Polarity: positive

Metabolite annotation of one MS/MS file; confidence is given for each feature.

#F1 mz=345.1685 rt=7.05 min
Large	83.0492 [C5H7O+]
Small	55.0548 [C4H7+] 79.0214 171.1157 173.0955 179.1063 199.1108 [C14H15O+] 227.1055 245.1161 267.1576
Ion C20H25O5+, likely [M+H]+ of C20H24O5; structure open. Class: Prenol lipids. Estimated probability 0.91.

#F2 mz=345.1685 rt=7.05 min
Large	83.0492 [C5H7O+]
Small	55.0548 [C4H7+] 79.0215 157.1010 171.1160 173.0952 181.0995 199.1107 217.1210 227.1057 [C15H15O2+] 245.1161
Ion C20H25O5+, likely [M+H]+ of C20H24O5; structure open. Class: Prenol lipids. Estimated probability 0.91.

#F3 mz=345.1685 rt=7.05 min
Large	55.0548 [C4H7+] 83.0492 [C5H7O+]
Small	79.0216 143.0851 157.1005 171.1163 173.0956 199.1109 [C14H15O+] 227.1055 245.1161
Ion C20H25O5+, likely [M+H]+ of C20H24O5; structure open. Class: Prenol lipids. Estimated probability 0.91.

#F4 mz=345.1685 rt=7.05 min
Large	55.0550 [C4H7+] 83.0495 [C5H7O+]
Small	79.0217 92.0276 199.1114 [C14H15O+] 227.1072 [C15H15O2+] 245.1173 [C15H17O3+]
Ion C20H25O5+, likely [M+H]+ of C20H24O5; structure open. Class: Prenol lipids. Estimated probability 0.91.

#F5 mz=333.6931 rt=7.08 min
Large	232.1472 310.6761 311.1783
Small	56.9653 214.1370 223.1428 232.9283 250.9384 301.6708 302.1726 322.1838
Unknown.

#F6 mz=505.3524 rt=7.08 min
Large	95.0860 [C7H11+] 105.0701 [C8H9+] 107.0857 [C8H11+] 119.0856 [C9H11+] 145.1015 [C11H13+] 175.1487 [C13H19+] 187.1485 [C14H19+] 199.1483 [C15H19+] 201.1642 [C15H21+] 405.3156 [C29H41O+] 423.3260 [C29H43O2+] 433.3106 [C30H41O2+] 451.3206 [C30H43O3+] 469.3316 [C30H45O4+]
Ion formula C30H49O6+; adduct and structure open. Class: Prenol lipids. Estimated probability 1.00.

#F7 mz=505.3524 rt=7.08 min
Large	81.0702 [C6H9+] 95.0856 [C7H11+] 105.0697 [C8H9+] 107.0854 [C8H11+] 119.0852 [C9H11+] 133.1010 [C10H13+] 173.1325 [C13H17+] 175.1482 [C13H19+] 187.1478 [C14H19+] 201.1637 [C15H21+] 405.3146 [C29H41O+] 433.3087 451.3195 [C30H43O3+] 469.3293
Ion C30H49O6+, likely [M+H]+ of C30H48O6; structure open. Class: Prenol lipids. Estimated probability 0.95.
Structure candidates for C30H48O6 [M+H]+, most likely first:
Myrianthic acid, CC1CCC2(C(=O)O)CCC3(C)C(=CCC4C5(C)CC(O)C(O)C(C)(CO)C5CCC43C)C2C1(C)O 6%
CC1(C)CCC23C(=O)OC4(CCC5C6(C)CC(O)C(O)C(C)(CO)C6CCC5(C)C4(C)CC2O)C3C1 5%
something else 89%

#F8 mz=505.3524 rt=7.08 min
Large	95.0859 [C7H11+] 107.0858 [C8H11+] 109.1015 [C8H13+] 119.0859 [C9H11+] 145.1014 [C11H13+] 159.1169 [C12H15+] 173.1326 [C13H17+] 187.1486 [C14H19+] 199.1486 [C15H19+] 201.1643 [C15H21+] 405.3160 [C29H41O+] 433.3120 451.3210 [C30H43O3+] 469.3331
Ion C30H49O6+, likely [M+H]+ of C30H48O6; structure open. Class: Prenol lipids. Estimated probability 0.95.
Structure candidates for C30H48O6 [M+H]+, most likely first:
Myrianthic acid, CC1CCC2(C(=O)O)CCC3(C)C(=CCC4C5(C)CC(O)C(O)C(C)(CO)C5CCC43C)C2C1(C)O 6%
CC1(C)CCC23C(=O)OC4(CCC5C6(C)CC(O)C(O)C(C)(CO)C6CCC5(C)C4(C)CC2O)C3C1 5%
something else 89%

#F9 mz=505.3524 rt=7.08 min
Large	81.0703 [C6H9+] 95.0857 [C7H11+] 105.0702 [C8H9+] 107.0855 [C8H11+] 119.0852 [C9H11+] 145.1011 [C11H13+] 173.1325 [C13H17+] 187.1477 [C14H19+] 199.1483 [C15H19+] 201.1641 [C15H21+] 405.3147 [C29H41O+] 433.3087 [C30H41O2+] 451.3203 [C30H43O3+] 469.3331
Ion C30H49O6+, likely [M+H]+ of C30H48O6; structure open. Class: Prenol lipids. Estimated probability 0.94.
Structure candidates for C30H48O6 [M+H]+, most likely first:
Myrianthic acid, CC1CCC2(C(=O)O)CCC3(C)C(=CCC4C5(C)CC(O)C(O)C(C)(CO)C5CCC43C)C2C1(C)O 6%
CC1(C)CCC23C(=O)OC4(CCC5C6(C)CC(O)C(O)C(C)(CO)C6CCC5(C)C4(C)CC2O)C3C1 5%
something else 89%

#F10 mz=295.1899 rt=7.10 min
Large	137.0592 [C8H9O2+] 277.1790 [C17H25O3+]
Small	69.0702 [C5H9+] 81.0699 [C6H9+] 93.0697 [C7H9+] 109.0643 [C7H9O+] 111.0438 [C6H7O2+] 161.0956 [C11H13O+] 203.1794 [C15H23+] 231.1734 [C16H23O+] 249.1838 277.2115 295.1882 [C17H27O4+ (precursor)]
Ion C17H27O4+, likely [M+H]+ of C17H26O4; structure open. Estimated probability 0.95.

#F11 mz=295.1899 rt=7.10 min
Large	137.0597 [C8H9O2+] 277.1797 [C17H25O3+]
Small	67.0548 [C5H7+] 79.0216 81.0702 [C6H9+] 92.0265 107.0854 [C8H11+] 111.0439 [C6H7O2+] 147.1164 [C11H15+] 249.1854 [C16H25O2+] 277.2160 295.1881 [C17H27O4+ (precursor)]
Ion C17H27O4+, likely [M+H]+ of C17H26O4; structure open. Estimated probability 0.93.

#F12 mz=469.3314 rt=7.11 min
Large	135.1168 [C10H15+] 469.3313 [C30H45O4+ (precursor)]
Small	93.0701 [C7H9+] 95.0858 [C7H11+] 107.0854 [C8H11+] 109.1012 [C8H13+] 119.0854 [C9H11+] 121.1011 [C9H13+] 149.1325 [C11H17+] 189.1636 [C14H21+] 191.1787 [C14H23+] 203.1796 [C15H23+] 423.3270 [C29H43O2+] 451.3195 [C30H43O3+]
Level 3: related to the [M+H]+ ion of 3-Hydroxy-11-ursen-28,13-olide, CC1CCC23CCC4(C)C5(C)CCC6C(C)(C)C(O)CCC6(C)C5C=CC4(OC2=O)C3C1C, with +O -H2 (+13.9793 Da). Formula C30H44O4, [M+H]+. The formula is firmer than the structure. Co-elutes with F6, which gives this ion as a fragment: possibly formed in the source.

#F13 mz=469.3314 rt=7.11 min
Large	469.3311 [C30H45O4+ (precursor)]
Small	92.0304 95.0857 [C7H11+] 107.0858 [C8H11+] 109.1012 [C8H13+] 119.0856 [C9H11+] 121.1011 [C9H13+] 135.1166 [C10H15+] 149.1327 [C11H17+] 161.1327 [C12H17+] 189.1635 [C14H21+] 273.1844 [C18H25O2+] 423.3255 [C29H43O2+] 451.3204 [C30H43O3+]
Ion formula C30H45O4+; adduct and structure open. Class: Prenol lipids. Estimated probability 1.00. May be an in-source fragment of F7.

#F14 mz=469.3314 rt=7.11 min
Large	469.3313 [C30H45O4+ (precursor)]
Small	95.0857 [C7H11+] 107.0854 [C8H11+] 109.1012 [C8H13+] 119.0855 [C9H11+] 121.1011 [C9H13+] 133.1013 [C10H13+] 135.1168 [C10H15+] 147.1170 [C11H15+] 149.1325 [C11H17+] 189.1640 [C14H21+] 203.1794 [C15H23+] 423.3267 [C29H43O2+] 451.3187
Ion formula C30H45O4+; adduct and structure open. Class: Prenol lipids. Estimated probability 1.00.

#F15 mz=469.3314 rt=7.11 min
Large	81.0701 [C6H9+] 92.0290 93.0699 [C7H9+] 95.0860 [C7H11+] 107.0856 [C8H11+] 119.0856 [C9H11+] 121.1008 [C9H13+] 133.1013 [C10H13+] 135.1167 [C10H15+] 175.1484 [C13H19+] 189.1633 [C14H21+] 405.3168 451.3214 [C30H43O3+] 469.3317 [C30H45O4+ (precursor)]
Ion formula C30H45O4+; adduct and structure open. Class: Prenol lipids. Estimated probability 1.00.

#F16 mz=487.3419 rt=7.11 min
Large	121.1013 [C9H13+] 135.1170 [C10H15+] 469.3309 [C30H45O4+] 487.3433 [C30H47O5+ (precursor)]
Small	95.0860 [C7H11+] 107.0855 [C8H11+] 109.1014 [C8H13+] 119.0855 [C9H11+] 149.1324 [C11H17+] 163.1480 [C12H19+] 175.1483 [C13H19+] 189.1638 [C14H21+] 191.1789 [C14H23+] 451.3199 [C30H43O3+]
Ion formula C30H47O5+; adduct and structure open. Estimated probability 1.00.

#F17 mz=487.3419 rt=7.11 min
Large	121.1010 [C9H13+] 135.1168 [C10H15+] 163.1479 [C12H19+] 469.3309 [C30H45O4+] 487.3417 [C30H47O5+ (precursor)]
Small	93.0702 [C7H9+] 95.0857 [C7H11+] 107.0855 [C8H11+] 109.1013 [C8H13+] 119.0854 [C9H11+] 147.1168 [C11H15+] 149.1321 [C11H17+] 189.1636 [C14H21+] 191.1798 [C14H23+]
Ion formula C30H47O5+; adduct and structure open. Estimated probability 1.00.

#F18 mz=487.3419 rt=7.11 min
Large	92.0293 95.0859 [C7H11+] 107.0857 [C8H11+] 109.1007 [C8H13+] 121.1011 [C9H13+] 135.1165 [C10H15+] 469.3301 [C30H45O4+] 487.3409 [C30H47O5+ (precursor)]
Small	163.1476 [C12H19+] 175.1481 [C13H19+] 187.1481 [C14H19+] 189.1633 [C14H21+] 201.1638 [C15H21+]
Ion formula C30H47O5+; adduct and structure open. Estimated probability 1.00.

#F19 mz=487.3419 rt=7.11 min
Large	92.0272 95.0859 [C7H11+] 189.1644 [C14H21+] 469.3318 [C30H45O4+]
Ion formula C30H47O5+; adduct and structure open. Estimated probability 0.99.
Structure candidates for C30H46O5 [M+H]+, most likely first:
actinidic acid, C=C1CCC2(C(=O)O)CCC3(C)C(=CCC4C5(C)CC(O)C(O)C(C)(CO)C5CCC43C)C2C1C 13%
CC1(C(=O)O)CCC2(C)CCC3(C)C(=CCC4C5(C)CCC(O)C(C)(C(=O)O)C5CCC43C)C2C1 4%
C=C1CCC2(C(=O)O)CCC3(C)C(=CCC4C5(C)CCC(O)C(C)(C)C5C(O)CC43C)C2C1(C)O 3%
something else 80%

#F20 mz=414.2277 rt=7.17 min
Large	86.0605 [C4H8NO+] 215.1068 [C14H15O2+] 259.0971 [C15H15O4+] 267.1746 [C19H23O+] 273.1851 [C18H25O2+] 283.1695 [C19H23O2+] 301.1801 [C19H25O3+] 329.1750 [C20H25O4+] 414.2276 [C24H32NO5+ (precursor)]
Small	69.0706 [C5H9+] 197.0961 [C14H13O+] 225.1277 [C16H17O+] 231.1377 [C15H19O2+] 368.2223 [C23H30NO3+]
Ion formula C24H32NO5+; adduct and structure open. Estimated probability 0.99.

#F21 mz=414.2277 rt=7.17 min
Large	86.0604 [C4H8NO+] 197.0964 [C14H13O+] 215.1066 [C14H15O2+] 259.0968 [C15H15O4+] 267.1748 [C19H23O+] 273.1846 [C18H25O2+] 283.1690 [C19H23O2+] 301.1794 [C19H25O3+] 329.1745 [C20H25O4+] 414.2285 [C24H32NO5+ (precursor)]
Small	173.0594 [C11H9O2+] 223.1115 [C16H15O+] 225.1272 [C16H17O+] 231.1380 [C15H19O2+]
Ion formula C24H32NO5+; adduct and structure open. Estimated probability 0.99.
